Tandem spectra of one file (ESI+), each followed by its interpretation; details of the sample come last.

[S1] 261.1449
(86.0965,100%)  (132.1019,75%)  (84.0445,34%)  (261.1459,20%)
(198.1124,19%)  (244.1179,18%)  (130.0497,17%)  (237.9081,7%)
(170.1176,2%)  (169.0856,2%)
gamma-Glutamylleucine, C11H20N2O5, [M+H]+, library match (level 2). SMILES CC(C)CC(NC(=O)CCC(N)C(=O)O)C(=O)O Regioisomers cannot be ruled out by MS2. (Organic acids and derivatives / Carboxylic acids and derivatives). RT 58 s.
Assigned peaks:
  m/z 84.0445 C4H6NO+
  m/z 86.0965 C5H12N+
  m/z 130.0497 C5H8NO3+
  m/z 132.1019 C6H14NO2+
  m/z 169.0856 C9H13O3+
  m/z 170.1176 C9H16NO2+
  m/z 198.1124 C10H16NO3+
  m/z 244.1179 C11H18NO5+
  m/z 261.1459 C11H21N2O5+ precursor

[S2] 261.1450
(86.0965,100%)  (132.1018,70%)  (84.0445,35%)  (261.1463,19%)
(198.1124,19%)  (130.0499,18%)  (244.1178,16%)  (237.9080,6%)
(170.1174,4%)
Neutral formula C11H20N2O5 ([M+H]+); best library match gamma-Glutamylleucine, SMILES CC(C)CC(NC(=O)CCC(N)C(=O)O)C(=O)O. No standard was run, so an isomer is possible. Compound class: Organic acids and derivatives > Carboxylic acids and derivatives. RT 63 s.
Assigned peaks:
  m/z 84.0445 C4H6NO+
  m/z 86.0965 C5H12N+
  m/z 130.0499 C5H8NO3+
  m/z 132.1018 C6H14NO2+
  m/z 170.1174 C9H16NO2+
  m/z 198.1124 C10H16NO3+
  m/z 244.1178 C11H18NO5+
  m/z 261.1463 C11H21N2O5+ precursor

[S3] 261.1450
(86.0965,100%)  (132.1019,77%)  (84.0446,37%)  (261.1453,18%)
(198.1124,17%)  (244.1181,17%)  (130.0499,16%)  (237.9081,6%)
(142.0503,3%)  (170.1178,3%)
[M+H]+, C11H20N2O5, CC(C)CC(NC(=O)CCC(N)C(=O)O)C(=O)O, gamma-Glutamylleucine [level 2] No standard was run, so an isomer is possible. (Carboxylic acids and derivatives). RT 68 s.
Assigned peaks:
  m/z 84.0446 C4H6NO+
  m/z 86.0965 C5H12N+
  m/z 130.0499 C5H8NO3+
  m/z 132.1019 C6H14NO2+
  m/z 142.0503 C6H8NO3+
  m/z 170.1178 C9H16NO2+
  m/z 198.1124 C10H16NO3+
  m/z 244.1181 C11H18NO5+
  m/z 261.1453 C11H21N2O5+ precursor

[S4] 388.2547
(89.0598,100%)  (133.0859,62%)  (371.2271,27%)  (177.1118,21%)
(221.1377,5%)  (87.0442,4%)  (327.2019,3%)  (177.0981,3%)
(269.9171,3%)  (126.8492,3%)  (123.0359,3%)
C16H34O9, seen as [M+NH4]+; assigned to Octaethylene glycol, OCCOCCOCCOCCOCCOCCOCCOCCO. Class: Organooxygen compounds. (p = 0.91). RT 133 s.
Ranked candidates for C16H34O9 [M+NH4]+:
  91% Octaethylene glycol, OCCOCCOCCOCCOCCOCCOCCOCCO
  9% other
Assigned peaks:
  m/z 89.0598 C4H9O2+ (*CCOCCO)
  m/z 133.0859 C6H13O3+ (*CCOCCOCCO)
  m/z 177.1118 C8H17O4+ (*CCOCCOCCOCCO)
  m/z 371.2271 C16H35O9+

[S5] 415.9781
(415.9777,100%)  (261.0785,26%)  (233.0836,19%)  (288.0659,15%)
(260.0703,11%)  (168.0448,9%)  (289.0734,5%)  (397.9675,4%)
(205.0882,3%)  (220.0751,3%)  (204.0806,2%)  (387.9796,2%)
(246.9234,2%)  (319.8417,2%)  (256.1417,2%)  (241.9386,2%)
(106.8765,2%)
Not annotated. RT 252 s.

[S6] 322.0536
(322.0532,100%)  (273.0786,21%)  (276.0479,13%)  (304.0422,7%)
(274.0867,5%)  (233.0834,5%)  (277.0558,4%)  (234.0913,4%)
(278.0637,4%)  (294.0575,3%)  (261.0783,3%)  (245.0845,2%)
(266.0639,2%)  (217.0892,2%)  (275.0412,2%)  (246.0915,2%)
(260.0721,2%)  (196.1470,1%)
C18H12NO3S+; most likely C18H11NO3S as [M+H]+. No structure assigned. (p = 0.71). RT 253 s.
Assigned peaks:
  m/z 233.0834 C16H11NO+•
  m/z 234.0913 C16H12NO+
  m/z 245.0845 C17H11NO+•
  m/z 246.0915 C17H12NO+
  m/z 261.0783 C17H11NO2+•
  m/z 266.0639 C16H12NOS+
  m/z 273.0786 C18H11NO2+•
  m/z 274.0867 C18H12NO2+
  m/z 276.0479 C17H10NOS+
  m/z 277.0558 C17H11NOS+•
  m/z 278.0637 C17H12NOS+
  m/z 294.0575 C17H12NO2S+
  m/z 304.0422 C18H10NO2S+
  m/z 322.0532 C18H12NO3S+ precursor

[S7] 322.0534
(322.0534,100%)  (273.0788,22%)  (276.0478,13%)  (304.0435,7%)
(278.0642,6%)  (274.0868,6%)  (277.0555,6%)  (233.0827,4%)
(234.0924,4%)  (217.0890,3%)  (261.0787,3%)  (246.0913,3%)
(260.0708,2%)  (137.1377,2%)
C18H12NO3S+; most likely C18H11NO3S as [M+H]+. No structure assigned. (p = 0.70). RT 266 s.
Assigned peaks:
  m/z 217.0890 C16H11N+•
  m/z 233.0827 C16H11NO+•
  m/z 234.0924 C16H12NO+
  m/z 246.0913 C17H12NO+
  m/z 260.0708 C17H10NO2+
  m/z 261.0787 C17H11NO2+•
  m/z 273.0788 C18H11NO2+•
  m/z 274.0868 C18H12NO2+
  m/z 276.0478 C17H10NOS+
  m/z 277.0555 C17H11NOS+•
  m/z 278.0642 C17H12NOS+
  m/z 304.0435 C18H10NO2S+
  m/z 322.0534 C18H12NO3S+ precursor

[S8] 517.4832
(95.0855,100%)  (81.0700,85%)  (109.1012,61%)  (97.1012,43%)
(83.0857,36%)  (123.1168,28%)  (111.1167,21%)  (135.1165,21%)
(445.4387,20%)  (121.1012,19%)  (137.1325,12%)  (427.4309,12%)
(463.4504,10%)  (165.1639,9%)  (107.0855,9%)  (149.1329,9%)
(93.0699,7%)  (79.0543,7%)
C31H65O5+; most likely C31H64O5 as [M+H]+. No structure assigned. Class: Fatty Acyls. (p = 0.97). RT 348 s.
Assigned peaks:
  m/z 79.0543 C6H7+
  m/z 81.0700 C6H9+
  m/z 83.0857 C6H11+
  m/z 93.0699 C7H9+
  m/z 95.0855 C7H11+
  m/z 97.1012 C7H13+
  m/z 107.0855 C8H11+
  m/z 109.1012 C8H13+
  m/z 111.1167 C8H15+
  m/z 121.1012 C9H13+
  m/z 123.1168 C9H15+
  m/z 135.1165 C10H15+
  m/z 137.1325 C10H17+
  m/z 149.1329 C11H17+
  m/z 165.1639 C12H21+
  m/z 427.4309 C31H55+
  m/z 445.4387 C31H57O+
  m/z 463.4504 C31H59O2+

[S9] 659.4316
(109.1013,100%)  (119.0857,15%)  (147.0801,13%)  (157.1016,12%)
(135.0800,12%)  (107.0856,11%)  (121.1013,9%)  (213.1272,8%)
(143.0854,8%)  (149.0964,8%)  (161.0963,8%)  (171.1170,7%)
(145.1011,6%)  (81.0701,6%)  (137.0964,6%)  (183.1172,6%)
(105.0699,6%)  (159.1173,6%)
Level 2: Fucoxanthin | C42H58O6 | [M+H]+ | CC(=O)OC1CC(C)(C)C(=C=CC(C)=CC=CC(C)=CC=CC=C(C)C=CC=C(C)C(=O)CC23OC2(C)CC(O)CC3(C)C)C(C)(O)C1 A positional isomer or stereoisomer could give the same spectrum. Belongs to Prenol lipids. RT 415 s.
Assigned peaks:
  m/z 81.0701 C6H9+
  m/z 105.0699 C8H9+
  m/z 107.0856 C8H11+
  m/z 109.1013 C8H13+
  m/z 119.0857 C9H11+
  m/z 121.1013 C9H13+
  m/z 135.0800 C9H11O+
  m/z 137.0964 C9H13O+
  m/z 143.0854 C11H11+
  m/z 145.1011 C11H13+
  m/z 147.0801 C10H11O+
  m/z 149.0964 C10H13O+
  m/z 157.1016 C12H13+
  m/z 159.1173 C12H15+
  m/z 161.0963 C11H13O+
  m/z 171.1170 C13H15+
  m/z 183.1172 C14H15+
  m/z 213.1272 C15H17O+

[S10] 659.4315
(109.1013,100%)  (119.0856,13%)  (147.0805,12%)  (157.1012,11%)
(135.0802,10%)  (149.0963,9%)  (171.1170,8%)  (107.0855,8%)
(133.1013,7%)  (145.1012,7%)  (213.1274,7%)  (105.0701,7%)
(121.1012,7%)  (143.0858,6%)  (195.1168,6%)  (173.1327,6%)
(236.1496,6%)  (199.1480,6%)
[M+H]+, C42H58O6, CC(=O)OC1CC(C)(C)C(=C=CC(C)=CC=CC(C)=CC=CC=C(C)C=CC=C(C)C(=O)CC23OC2(C)CC(O)CC3(C)C)C(C)(O)C1, Fucoxanthin [level 2]. Belongs to Prenol lipids. RT 420 s.
Assigned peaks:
  m/z 105.0701 C8H9+
  m/z 107.0855 C8H11+
  m/z 109.1013 C8H13+
  m/z 119.0856 C9H11+
  m/z 121.1012 C9H13+
  m/z 133.1013 C10H13+
  m/z 135.0802 C9H11O+
  m/z 143.0858 C11H11+
  m/z 145.1012 C11H13+
  m/z 147.0805 C10H11O+
  m/z 149.0963 C10H13O+
  m/z 157.1012 C12H13+
  m/z 171.1170 C13H15+
  m/z 173.1327 C13H17+
  m/z 195.1168 C15H15+
  m/z 199.1480 C15H19+
  m/z 213.1274 C15H17O+

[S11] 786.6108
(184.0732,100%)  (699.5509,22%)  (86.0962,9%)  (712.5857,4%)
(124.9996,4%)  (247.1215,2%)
No confident match or formula. RT 477 s.

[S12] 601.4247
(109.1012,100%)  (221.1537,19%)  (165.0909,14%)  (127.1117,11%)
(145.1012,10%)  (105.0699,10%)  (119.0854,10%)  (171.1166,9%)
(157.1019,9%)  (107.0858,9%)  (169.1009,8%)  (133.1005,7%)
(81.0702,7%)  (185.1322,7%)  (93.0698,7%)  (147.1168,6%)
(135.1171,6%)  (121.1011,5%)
Ion formula C40H57O4+; adduct and structure open. Class: Prenol lipids. (p = 1.00). RT 481 s.
Assigned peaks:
  m/z 81.0702 C6H9+
  m/z 93.0698 C7H9+
  m/z 105.0699 C8H9+
  m/z 107.0858 C8H11+
  m/z 109.1012 C8H13+
  m/z 119.0854 C9H11+
  m/z 121.1011 C9H13+
  m/z 127.1117 C8H15O+
  m/z 133.1005 C10H13+
  m/z 135.1171 C10H15+
  m/z 145.1012 C11H13+
  m/z 147.1168 C11H15+
  m/z 157.1019 C12H13+
  m/z 165.0909 C10H13O2+
  m/z 169.1009 C13H13+
  m/z 171.1166 C13H15+
  m/z 185.1322 C14H17+
  m/z 221.1537 C14H21O2+

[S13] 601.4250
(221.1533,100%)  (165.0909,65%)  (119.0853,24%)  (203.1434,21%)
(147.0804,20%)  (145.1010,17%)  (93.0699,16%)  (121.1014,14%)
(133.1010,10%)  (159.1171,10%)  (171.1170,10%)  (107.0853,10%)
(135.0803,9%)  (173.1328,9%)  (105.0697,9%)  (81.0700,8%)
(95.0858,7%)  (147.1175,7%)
Ion formula C40H57O4+; adduct and structure open. Class: Prenol lipids. (p = 1.00). RT 490 s.
Assigned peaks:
  m/z 81.0700 C6H9+
  m/z 93.0699 C7H9+
  m/z 95.0858 C7H11+
  m/z 105.0697 C8H9+
  m/z 107.0853 C8H11+
  m/z 119.0853 C9H11+
  m/z 121.1014 C9H13+
  m/z 133.1010 C10H13+
  m/z 135.0803 C9H11O+
  m/z 145.1010 C11H13+
  m/z 147.0804 C10H11O+
  m/z 147.1175 C11H15+
  m/z 159.1171 C12H15+
  m/z 165.0909 C10H13O2+
  m/z 171.1170 C13H15+
  m/z 173.1328 C13H17+
  m/z 203.1434 C14H19O+
  m/z 221.1533 C14H21O2+

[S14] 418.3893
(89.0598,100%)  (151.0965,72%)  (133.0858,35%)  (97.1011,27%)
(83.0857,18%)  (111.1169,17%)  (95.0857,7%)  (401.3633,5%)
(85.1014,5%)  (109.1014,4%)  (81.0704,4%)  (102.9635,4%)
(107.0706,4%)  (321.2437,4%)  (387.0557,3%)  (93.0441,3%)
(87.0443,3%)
C24H52NO4+; most likely C24H48O4 as [M+NH4]+. No structure assigned. Class: Organooxygen compounds. (p = 0.98). RT 504 s.
Ranked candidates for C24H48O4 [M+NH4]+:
  44% 2-[2-[2-[(Z)-octadec-9-enoxy]ethoxy]ethoxy]ethanol, CCCCCCCCC=CCCCCCCCCOCCOCCOCCO
  56% other
Assigned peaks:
  m/z 83.0857 C6H11+
  m/z 85.1014 C6H13+
  m/z 95.0857 C7H11+
  m/z 97.1011 C7H13+
  m/z 109.1014 C8H13+
  m/z 111.1169 C8H15+
  m/z 151.0965 C6H15O4+
  m/z 401.3633 C24H49O4+

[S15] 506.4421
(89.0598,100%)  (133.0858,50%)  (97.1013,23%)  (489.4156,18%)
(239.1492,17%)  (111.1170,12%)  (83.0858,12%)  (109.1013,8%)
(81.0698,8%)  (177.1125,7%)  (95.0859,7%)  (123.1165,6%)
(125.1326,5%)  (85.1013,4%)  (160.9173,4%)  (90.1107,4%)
C28H60NO6+; most likely C28H56O6 as [M+NH4]+. No structure assigned. Class: Organooxygen compounds. (p = 0.98). RT 511 s.
Ranked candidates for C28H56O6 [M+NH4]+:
  49% CCCCCCCCC=CCCCCCCCCOCCOCCOCCOCCOCCO
  51% other
Assigned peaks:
  m/z 81.0698 C6H9+
  m/z 83.0858 C6H11+
  m/z 85.1013 C6H13+
  m/z 95.0859 C7H11+
  m/z 97.1013 C7H13+
  m/z 109.1013 C8H13+
  m/z 111.1170 C8H15+
  m/z 123.1165 C9H15+
  m/z 125.1326 C9H17+
  m/z 239.1492 C10H23O6+
  m/z 489.4156 C28H57O6+

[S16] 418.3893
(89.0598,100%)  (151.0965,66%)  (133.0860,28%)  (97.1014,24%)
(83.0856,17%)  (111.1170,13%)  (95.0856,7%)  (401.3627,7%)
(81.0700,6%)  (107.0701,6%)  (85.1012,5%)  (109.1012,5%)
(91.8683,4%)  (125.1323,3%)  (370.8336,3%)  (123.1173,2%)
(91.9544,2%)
C24H52NO4+; most likely C24H48O4 as [M+NH4]+. No structure assigned. Class: Organooxygen compounds. (p = 0.98). RT 516 s.
Ranked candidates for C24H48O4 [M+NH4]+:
  44% 2-[2-[2-[(Z)-octadec-9-enoxy]ethoxy]ethoxy]ethanol, CCCCCCCCC=CCCCCCCCCOCCOCCOCCO
  56% other
Assigned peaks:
  m/z 81.0700 C6H9+
  m/z 83.0856 C6H11+
  m/z 85.1012 C6H13+
  m/z 95.0856 C7H11+
  m/z 97.1014 C7H13+
  m/z 107.0701 C4H11O3+
  m/z 109.1012 C8H13+
  m/z 111.1170 C8H15+
  m/z 151.0965 C6H15O4+
  m/z 401.3627 C24H49O4+

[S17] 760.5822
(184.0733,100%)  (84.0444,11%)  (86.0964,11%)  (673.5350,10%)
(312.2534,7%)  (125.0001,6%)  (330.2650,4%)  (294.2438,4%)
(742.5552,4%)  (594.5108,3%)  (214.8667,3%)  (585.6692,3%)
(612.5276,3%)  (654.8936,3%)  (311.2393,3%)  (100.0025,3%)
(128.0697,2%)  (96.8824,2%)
Level 3: PC 34:1 | C42H82NO8P | [M+H]+. Sum composition; the individual chains are not resolved. RT 518 s.
Assigned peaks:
  m/z 84.0444 C4H6NO+
  m/z 86.0964 C5H12N+
  m/z 125.0001 C2H6O4P+
  m/z 184.0733 C5H15NO4P+
  m/z 294.2438 C18H32NO2+
  m/z 312.2534 C18H34NO3+
  m/z 330.2650 C18H36NO4+

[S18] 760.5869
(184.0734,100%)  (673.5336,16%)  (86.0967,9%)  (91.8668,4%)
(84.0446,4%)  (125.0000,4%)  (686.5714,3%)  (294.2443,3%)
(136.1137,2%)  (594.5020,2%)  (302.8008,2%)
PC 34:1, C42H82NO8P, [M+H]+; phosphatidylcholine by its class-specific fragments. Only the total of carbons and double bonds is known. RT 523 s.
Assigned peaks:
  m/z 84.0446 C4H6NO+
  m/z 86.0967 C5H12N+
  m/z 184.0734 C5H15NO4P+

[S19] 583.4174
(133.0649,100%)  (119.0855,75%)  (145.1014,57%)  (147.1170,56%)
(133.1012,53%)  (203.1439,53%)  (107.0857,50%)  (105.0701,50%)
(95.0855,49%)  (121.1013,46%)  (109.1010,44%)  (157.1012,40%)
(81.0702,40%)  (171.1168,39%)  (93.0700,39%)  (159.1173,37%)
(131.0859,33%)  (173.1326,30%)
Level 3: related to the [M+H]+ ion of Astaxanthin, CC(C=CC=C(C)C=CC1C(C)C(=O)C(=O)CC1(C)C)=CC=CC=C(C)C=CC=C(C)C=CC1C(C)C(=O)C(=O)CC1(C)C, with +H2 -O (-13.9793 Da). 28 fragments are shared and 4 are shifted. That gives C40H54O3 ([M+H]+). Probably a carbonyl reduced to CH2; the site is not known. The link is tentative. RT 525 s.
Assigned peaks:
  m/z 81.0702 C6H9+
  m/z 93.0700 C7H9+
  m/z 95.0855 C7H11+
  m/z 105.0701 C8H9+
  m/z 107.0857 C8H11+
  m/z 109.1010 C8H13+
  m/z 119.0855 C9H11+
  m/z 121.1013 C9H13+
  m/z 131.0859 C10H11+
  m/z 133.0649 C9H9O+
  m/z 133.1012 C10H13+
  m/z 145.1014 C11H13+
  m/z 147.1170 C11H15+
  m/z 157.1012 C12H13+
  m/z 159.1173 C12H15+
  m/z 171.1168 C13H15+
  m/z 173.1326 C13H17+

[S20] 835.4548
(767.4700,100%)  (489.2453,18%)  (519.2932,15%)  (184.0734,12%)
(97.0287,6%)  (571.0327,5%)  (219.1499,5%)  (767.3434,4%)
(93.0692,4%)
No annotation. RT 529 s.

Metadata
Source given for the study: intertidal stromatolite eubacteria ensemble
MS platform: Q Exactive
Preparation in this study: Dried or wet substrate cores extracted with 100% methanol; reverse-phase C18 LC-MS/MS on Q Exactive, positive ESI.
Extract: methanol (100%)
Core depth: bottom
Material: stromatolite substrate core
Setting: Lower of pool
Method: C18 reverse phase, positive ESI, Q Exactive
Time: day 1
Title: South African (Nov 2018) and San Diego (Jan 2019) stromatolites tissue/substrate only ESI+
